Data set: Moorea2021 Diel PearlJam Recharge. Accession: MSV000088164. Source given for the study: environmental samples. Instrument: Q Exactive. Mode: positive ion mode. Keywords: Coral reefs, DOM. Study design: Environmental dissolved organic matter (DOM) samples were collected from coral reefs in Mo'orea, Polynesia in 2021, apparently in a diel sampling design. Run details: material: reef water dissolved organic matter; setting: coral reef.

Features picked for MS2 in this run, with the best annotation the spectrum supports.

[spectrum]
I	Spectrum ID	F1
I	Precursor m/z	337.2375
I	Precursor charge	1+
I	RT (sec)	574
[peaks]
- 237.1488 : 100% (C14H21O3+ loss of C6H12O)
- 219.1384 : 37% (C14H19O2+ loss of C6H14O2)
- 193.1227 : 29% (C12H17O2+ loss of C8H16O2)
- 175.1120 : 14% (C12H15O+ loss of C8H18O3)
- 163.1122 : 12% (C11H15O+ loss of C9H18O3)
- 139.0755 : 63% (C8H11O2+ loss of C12H22O2)
- 135.1169 : 11% (C10H15+)
- 133.1014 : 15% (C10H13+)
- 121.1014 : 11% (C9H13+)
- 107.0854 : 13% (C8H11+)
- 95.0857 : 14% (C7H11+)
- 95.0494 : 25% (C6H7O+)
- 93.0701 : 12% (C7H9+)
- 83.0858 : 41% (C6H11+)
The ion is C20H33O4+.

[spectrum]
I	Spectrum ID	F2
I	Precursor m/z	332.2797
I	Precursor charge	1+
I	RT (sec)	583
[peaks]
- 315.1987 : 16%
- 232.1006 : 13%
- 191.1796 : 47%
- 155.0704 : 27% (C8H11O3+ loss of C10H27NO)
- 153.1275 : 25% (C10H17O+ loss of C8H21NO3)
- 149.1327 : 15% (C11H17+ loss of C7H21NO4)
- 135.1169 : 100% (C10H15+ loss of C8H23NO4)
- 121.1013 : 25% (C9H13+)
- 109.1013 : 27% (C8H13+)
- 107.0856 : 28% (C8H11+)
- 100.0758 : 21%
- 95.0856 : 42% (C7H11+)
- 93.0700 : 15% (C7H9+)
- 83.0857 : 19% (C6H11+)
The ion is C18H38NO4+.

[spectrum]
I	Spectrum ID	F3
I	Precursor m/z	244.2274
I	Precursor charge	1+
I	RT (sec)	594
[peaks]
- 244.2264 : 90% (C14H30NO2+ (precursor))
- 229.1454 : 11%
- 227.2007 : 100% (C14H27O2+ loss of NH3)
- 226.2150 : 14%
- 226.1803 : 17%
- 226.1295 : 12%
- 191.1786 : 9%
- 187.0986 : 11%
- 162.0911 : 16%
- 109.1015 : 18% (C8H13+ loss of C6H17NO2)
- 95.0856 : 33% (C7H11+ loss of C7H19NO2)
- 85.1009 : 13% (C6H13+ loss of C8H17NO2)
- 83.0854 : 11% (C6H11+ loss of C8H19NO2)
- 81.0699 : 14% (C6H9+ loss of C8H21NO2)
The ion is C14H30NO2+. Class: Organonitrogen compounds.

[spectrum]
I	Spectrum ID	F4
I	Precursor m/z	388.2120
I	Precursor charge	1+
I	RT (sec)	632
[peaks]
- 343.2675 : 13%
- 339.2537 : 10%
- 239.1639 : 32% (C14H23O3+ loss of C8H7NO2)
- 221.1543 : 19% (C14H21O2+ loss of C8H9NO3)
- 163.0754 : 100% (C10H11O2+)
- 161.0961 : 11% (C11H13O+)
- 156.1021 : 27% (C8H14NO2+)
- 109.1011 : 10% (C8H13+)
- 105.0337 : 28% (C7H5O+)
- 95.0856 : 11% (C7H11+)
- 93.0699 : 13% (C7H9+)
- 85.0650 : 16% (C5H9O+)
- 83.0858 : 14% (C6H11+)
- 81.0700 : 12% (C6H9+)
The ion is C22H30NO5+.

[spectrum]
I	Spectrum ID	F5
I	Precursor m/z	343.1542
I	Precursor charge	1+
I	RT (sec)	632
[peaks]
- 299.2583 : 10%
- 298.2743 : 17%
- 163.0755 : 100% (C10H11O2+ loss of C10H12O3)
- 109.1012 : 4% (C8H13+)
- 105.0336 : 63% (C7H5O+)
- 95.0857 : 6% (C7H11+)
- 83.0857 : 4% (C6H11+)
- 81.0701 : 5% (C6H9+)
The ion is C20H23O5+. Class: Benzene and substituted derivatives.
Possible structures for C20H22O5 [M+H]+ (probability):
Di(propylene glycol) dibenzoate, CC(COCC(C)OC(=O)c1ccccc1)OC(=O)c1ccccc1, p=0.30
2-(2-benzoyloxypropoxy)propyl benzoate, CC(COC(=O)c1ccccc1)OCC(C)OC(=O)c1ccccc1, p=0.22
3-(3-benzoyloxypropoxy)propyl benzoate, O=C(OCCCOCCCOC(=O)c1ccccc1)c1ccccc1, p=0.12
2-(1-benzoyloxypropan-2-yloxy)propyl benzoate, CC(COC(=O)c1ccccc1)OC(C)COC(=O)c1ccccc1, p=0.06
something else, p=0.30

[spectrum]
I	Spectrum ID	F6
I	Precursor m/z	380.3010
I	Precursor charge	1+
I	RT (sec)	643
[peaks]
- 363.3110 : 75%
- 195.1228 : 90% (C8H19O5+ loss of C11H23NO)
- 177.1123 : 14% (C8H17O4+)
- 151.0964 : 8% (C6H15O4+)
- 133.0860 : 54% (C6H13O3+)
- 107.0705 : 7% (C4H11O3+)
- 99.1168 : 5% (C7H15+)
- 89.0599 : 100% (C4H9O2+)
- 87.0442 : 6% (C4H7O2+)
- 85.1014 : 39% (C6H13+)
C19H42NO6+; most likely C19H38O6 as [M+NH4]+. No structure assigned. Class: Carboxylic acids and derivatives.
Possible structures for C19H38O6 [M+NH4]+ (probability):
2-[2-[2-(2-undecoxyethoxy)ethoxy]ethoxy]acetic acid, CCCCCCCCCCCOCCOCCOCCOCC(=O)O, p=0.11
something else, p=0.89

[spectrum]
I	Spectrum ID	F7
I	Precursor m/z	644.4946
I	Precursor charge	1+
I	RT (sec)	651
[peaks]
- 459.2808 : 17% (C20H43O11+ loss of C12H27N)
- 221.1396 : 5%
- 177.1124 : 20% (C8H17O4+)
- 133.0860 : 77% (C6H13O3+)
- 89.0598 : 100% (C4H9O2+)
- 87.0441 : 7% (C4H7O2+)
C32H70NO11+; most likely C32H66O11 as [M+NH4]+. No structure assigned. Class: Organooxygen compounds.
Possible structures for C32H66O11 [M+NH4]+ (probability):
CCCCCCCCCCCCOCCOCCOCCOCCOCCOCCOCCOCCOCCOCCO, p=0.37
CC(C)CC(C)CC(CC(C)C)OCCOCCOCCOCCOCCOCCOCCOCCOCCOCCO, p=0.06
CCCCCCCCCCC(C)OCCOCCOCCOCCOCCOCCOCCOCCOCCOCCO (in silico), p=0.04
something else, p=0.53

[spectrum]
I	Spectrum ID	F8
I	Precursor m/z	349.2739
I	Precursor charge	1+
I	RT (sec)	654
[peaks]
- 349.2751 : 4% (C22H37O3+ (precursor))
- 249.1851 : 100% (C16H25O2+ loss of C6H12O)
- 231.1748 : 15% (C16H23O+ loss of C6H14O2)
- 189.1638 : 7% (C14H21+ loss of C8H16O3)
- 187.1481 : 4% (C14H19+ loss of C8H18O3)
- 173.1327 : 12% (C13H17+ loss of C9H20O3)
- 159.1172 : 4% (C12H15+ loss of C10H22O3)
- 133.1010 : 6% (C10H13+)
- 119.0856 : 6% (C9H11+)
- 83.0857 : 12% (C6H11+)
The ion is C22H37O3+.

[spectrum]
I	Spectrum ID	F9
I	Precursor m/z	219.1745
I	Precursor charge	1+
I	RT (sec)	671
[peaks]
- 219.1750 : 61% (C15H23O+ (precursor))
- 202.1088 : 18%
- 201.1643 : 30% (C15H21+ loss of H2O)
- 178.1088 : 43%
- 175.1483 : 100% (C13H19+ loss of C2H4O)
- 161.1331 : 16% (C12H17+ loss of C3H6O)
- 161.0829 : 17%
- 159.1172 : 30% (C12H15+ loss of C3H8O)
- 145.1017 : 16% (C11H13+ loss of C4H10O)
- 137.0825 : 19%
- 133.1013 : 35% (C10H13+ loss of C5H10O)
- 119.0856 : 22% (C9H11+ loss of C6H12O)
- 105.0702 : 23% (C8H9+ loss of C7H14O)
- 95.0856 : 14% (C7H11+ loss of C8H12O)
The ion is C15H23O+.
